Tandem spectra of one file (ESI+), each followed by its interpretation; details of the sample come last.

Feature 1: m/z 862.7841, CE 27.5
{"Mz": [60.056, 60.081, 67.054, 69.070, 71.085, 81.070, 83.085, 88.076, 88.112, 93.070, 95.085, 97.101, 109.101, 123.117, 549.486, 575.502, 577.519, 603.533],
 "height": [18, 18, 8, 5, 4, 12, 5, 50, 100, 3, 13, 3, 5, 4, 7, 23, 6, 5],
 "ann": ["", "", "C5H7+", "C5H9+", "", "C6H9+", "C6H11+", "", "", "", "C7H11+", "", "C8H13+", "", "C35H65O4+", "C37H67O4+", "C37H69O4+", "C39H71O4+"]}
ID: The ion is C54H104NO6+. Class: Glycerolipids.

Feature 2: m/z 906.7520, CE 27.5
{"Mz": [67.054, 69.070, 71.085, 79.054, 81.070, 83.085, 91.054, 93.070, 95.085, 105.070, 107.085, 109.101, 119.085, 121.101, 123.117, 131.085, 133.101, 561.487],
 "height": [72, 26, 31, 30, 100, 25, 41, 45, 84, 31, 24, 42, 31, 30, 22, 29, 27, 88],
 "ann": ["C5H7+", "C5H9+", "C5H11+", "C6H7+", "C6H9+", "C6H11+", "C7H7+", "C7H9+", "C7H11+", "C8H9+", "C8H11+", "C8H13+", "C9H11+", "C9H13+", "C9H15+", "C10H11+", "C10H13+", "C36H65O4+"]}
ID: The ion is C58H100NO6+. Class: Glycerolipids.

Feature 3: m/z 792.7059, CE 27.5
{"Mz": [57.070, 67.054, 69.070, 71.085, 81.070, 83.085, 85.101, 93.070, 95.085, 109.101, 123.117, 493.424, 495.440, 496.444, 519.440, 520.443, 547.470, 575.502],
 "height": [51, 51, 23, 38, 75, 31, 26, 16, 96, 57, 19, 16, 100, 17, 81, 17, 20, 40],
 "ann": ["C4H9+", "C5H7+", "C5H9+", "C5H11+", "C6H9+", "C6H11+", "C6H13+", "C7H9+", "C7H11+", "C8H13+", "C9H15+", "C31H57O4+", "C31H59O4+", "", "C33H59O4+", "", "C35H63O4+", "C37H67O4+"]}
ID: Lipid: TG 46:2 (C49H90O6, [M+NH4]+).

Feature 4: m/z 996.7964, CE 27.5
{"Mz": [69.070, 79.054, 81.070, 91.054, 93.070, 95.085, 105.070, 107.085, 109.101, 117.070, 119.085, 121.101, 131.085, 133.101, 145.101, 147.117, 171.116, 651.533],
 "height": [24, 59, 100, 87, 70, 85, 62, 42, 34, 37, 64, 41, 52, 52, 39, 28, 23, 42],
 "ann": ["C5H9+", "C6H7+", "C6H9+", "C7H7+", "C7H9+", "C7H11+", "C8H9+", "C8H11+", "C8H13+", "C9H9+", "C9H11+", "C9H13+", "C10H11+", "C10H13+", "C11H13+", "C11H15+", "C13H15+", "C43H71O4+"]}
ID: Best ion formula, uncertain: C65H106NO6+.

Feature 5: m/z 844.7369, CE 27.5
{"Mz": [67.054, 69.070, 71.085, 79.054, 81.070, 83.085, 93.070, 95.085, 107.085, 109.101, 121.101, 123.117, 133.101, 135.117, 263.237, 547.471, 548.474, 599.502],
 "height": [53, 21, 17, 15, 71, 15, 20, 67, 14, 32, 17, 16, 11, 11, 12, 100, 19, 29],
 "ann": ["C5H7+", "C5H9+", "C5H11+", "C6H7+", "C6H9+", "C6H11+", "C7H9+", "C7H11+", "C8H11+", "C8H13+", "C9H13+", "C9H15+", "C10H13+", "C10H15+", "C18H31O+", "C35H63O4+", "", "C39H67O4+"]}
ID: Lipid: TG 50:4 (C53H94O6, [M+NH4]+). Sum composition; the individual chains are not resolved.

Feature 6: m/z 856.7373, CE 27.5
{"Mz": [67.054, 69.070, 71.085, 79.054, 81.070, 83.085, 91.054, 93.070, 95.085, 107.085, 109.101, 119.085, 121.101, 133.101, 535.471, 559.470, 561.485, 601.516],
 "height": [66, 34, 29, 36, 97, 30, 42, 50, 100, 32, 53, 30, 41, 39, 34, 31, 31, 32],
 "ann": ["C5H7+", "C5H9+", "C5H11+", "C6H7+", "C6H9+", "C6H11+", "C7H7+", "C7H9+", "C7H11+", "C8H11+", "C8H13+", "C9H11+", "C9H13+", "C10H13+", "C34H63O4+", "C36H63O4+", "C36H65O4+", ""]}
ID: [M+NH4]+ of TG 51:5, C54H94O6 (rule-based lipid annotation).

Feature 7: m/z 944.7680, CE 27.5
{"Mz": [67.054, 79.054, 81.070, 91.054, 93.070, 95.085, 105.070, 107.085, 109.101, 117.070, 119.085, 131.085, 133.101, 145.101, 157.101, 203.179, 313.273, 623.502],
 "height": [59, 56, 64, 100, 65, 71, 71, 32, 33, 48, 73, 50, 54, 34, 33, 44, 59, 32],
 "ann": ["", "", "", "C7H7+", "C7H9+", "C7H11+", "C8H9+", "C8H11+", "C8H13+", "C9H9+", "C9H11+", "C10H11+", "C10H13+", "C11H13+", "C12H13+", "C15H23+", "C19H37O3+", "C41H67O4+"]}
ID: [M+NH4]+ of TG 58:10, C61H98O6; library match, given at the level the spectrum supports. (triacylglycerol).

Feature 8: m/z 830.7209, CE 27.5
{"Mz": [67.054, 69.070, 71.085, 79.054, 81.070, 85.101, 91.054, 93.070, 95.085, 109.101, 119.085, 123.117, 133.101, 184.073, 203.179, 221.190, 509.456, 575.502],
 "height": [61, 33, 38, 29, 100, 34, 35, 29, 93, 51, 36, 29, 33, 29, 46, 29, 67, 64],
 "ann": ["C5H7+", "C5H9+", "C5H11+", "C6H7+", "C6H9+", "C6H13+", "C7H7+", "C7H9+", "C7H11+", "C8H13+", "C9H11+", "C9H15+", "C10H13+", "", "C15H23+", "C15H25O+", "C32H61O4+", "C37H67O4+"]}
ID: Level 4: C52H92O6 | [M+NH4]+.

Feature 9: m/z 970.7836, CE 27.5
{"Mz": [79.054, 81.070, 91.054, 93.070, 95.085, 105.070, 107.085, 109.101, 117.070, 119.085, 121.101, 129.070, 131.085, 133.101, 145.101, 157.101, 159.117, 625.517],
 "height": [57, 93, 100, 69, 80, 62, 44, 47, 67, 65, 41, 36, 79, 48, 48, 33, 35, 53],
 "ann": ["C6H7+", "C6H9+", "C7H7+", "C7H9+", "C7H11+", "C8H9+", "C8H11+", "C8H13+", "C9H9+", "C9H11+", "C9H13+", "C10H9+", "C10H11+", "C10H13+", "C11H13+", "C12H13+", "C12H15+", "C41H69O4+"]}
ID: Best ion formula, uncertain: C63H104NO6+.

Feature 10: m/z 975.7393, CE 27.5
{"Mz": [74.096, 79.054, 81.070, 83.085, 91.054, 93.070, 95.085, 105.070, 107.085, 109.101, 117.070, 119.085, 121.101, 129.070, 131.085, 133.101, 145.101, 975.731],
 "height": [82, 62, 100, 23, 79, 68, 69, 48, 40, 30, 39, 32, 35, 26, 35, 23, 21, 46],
 "ann": ["", "C6H7+", "C6H9+", "C6H11+", "C7H7+", "C7H9+", "C7H11+", "C8H9+", "C8H11+", "C8H13+", "C9H9+", "C9H11+", "C9H13+", "C10H9+", "C10H11+", "C10H13+", "C11H13+", "precursor"]}
ID: Best ion formula, uncertain: C63H100NaO6+.

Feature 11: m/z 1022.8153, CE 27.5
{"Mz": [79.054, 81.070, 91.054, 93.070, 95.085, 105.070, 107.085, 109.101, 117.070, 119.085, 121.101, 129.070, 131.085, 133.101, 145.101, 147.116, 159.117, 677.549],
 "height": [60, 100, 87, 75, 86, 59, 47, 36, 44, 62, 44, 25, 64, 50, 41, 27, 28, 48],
 "ann": ["C6H7+", "C6H9+", "C7H7+", "C7H9+", "C7H11+", "C8H9+", "C8H11+", "C8H13+", "C9H9+", "C9H11+", "C9H13+", "C10H9+", "C10H11+", "C10H13+", "C11H13+", "C11H15+", "C12H15+", "C45H73O4+"]}
ID: Best ion formula, uncertain: C67H108NO6+.

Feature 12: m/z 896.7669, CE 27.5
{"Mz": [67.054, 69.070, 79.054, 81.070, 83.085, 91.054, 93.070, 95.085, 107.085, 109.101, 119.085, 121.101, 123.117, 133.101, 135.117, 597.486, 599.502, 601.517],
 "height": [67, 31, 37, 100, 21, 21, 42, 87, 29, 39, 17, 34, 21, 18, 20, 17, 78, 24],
 "ann": ["C5H7+", "C5H9+", "C6H7+", "C6H9+", "C6H11+", "C7H7+", "C7H9+", "C7H11+", "C8H11+", "C8H13+", "C9H11+", "C9H13+", "C9H15+", "C10H13+", "C10H15+", "C39H65O4+", "C39H67O4+", "C39H69O4+"]}
ID: [M+NH4]+ of TG 54:6, C57H98O6 (rule-based lipid annotation). Only the total of carbons and double bonds is known.
